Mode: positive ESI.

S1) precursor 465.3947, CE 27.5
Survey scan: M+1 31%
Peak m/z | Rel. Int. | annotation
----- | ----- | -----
465.3950 | 4509 | precursor
135.1172 | 3506 | 
123.1173 | 2068 | 
121.1017 | 4250 | 
109.1018 | 6416 | C8H13+
97.1018 | 4055 | C7H13+
95.0862 | 10000 | C7H11+
85.1019 | 4280 | C6H13+
83.0863 | 5806 | C6H11+
81.0706 | 7544 | C6H9+
71.0864 | 6509 | C5H11+
69.0707 | 4827 | C5H9+
67.0551 | 4409 | C5H7+
57.0708 | 9751 | C4H9+
Call: The ion is C29H53O4+. Possibly formed in the source. RT 1041 s.

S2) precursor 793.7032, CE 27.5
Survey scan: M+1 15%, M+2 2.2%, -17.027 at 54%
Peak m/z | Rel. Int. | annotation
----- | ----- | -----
496.4360 | 4438 | 
495.4330 | 6538 | 
494.4272 | 5146 | 
493.4184 | 4529 | 
121.1017 | 3848 | 
109.1018 | 5293 | C8H13+
96.0895 | 4216 | 
95.0862 | 10000 | C7H11+
83.0863 | 4585 | C6H11+
81.0706 | 9551 | C6H9+
71.0863 | 3970 | C5H11+
69.0707 | 3662 | C5H9+
67.0551 | 5801 | C5H7+
57.0708 | 3958 | C4H9+
Call: The ion is C48H93N2O6+. This ion alone may not settle the call. RT 1042 s.

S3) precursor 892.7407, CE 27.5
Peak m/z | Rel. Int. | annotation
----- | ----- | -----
619.5265 | 4814 | 
579.5272 | 3660 | 
577.5204 | 7803 | C37H69O4+
135.1172 | 4065 | 
123.1173 | 3418 | 
121.1017 | 4617 | 
109.1017 | 5996 | C8H13+
97.1018 | 4163 | C7H13+
95.0862 | 10000 | C7H11+
83.0863 | 5747 | C6H11+
81.0706 | 8945 | C6H9+
71.0863 | 3774 | C5H11+
69.0707 | 3633 | C5H9+
67.0551 | 4973 | C5H7+
Call: The ion is C57H98NO6+. RT 1040 s.

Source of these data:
Source: Homo sapiens
Acquired on: Thermo Q Exactive Orbitrap
Material: adipose tissue
Extract: hexane phase (neutral lipids)
Clinical group: healthy
Sample: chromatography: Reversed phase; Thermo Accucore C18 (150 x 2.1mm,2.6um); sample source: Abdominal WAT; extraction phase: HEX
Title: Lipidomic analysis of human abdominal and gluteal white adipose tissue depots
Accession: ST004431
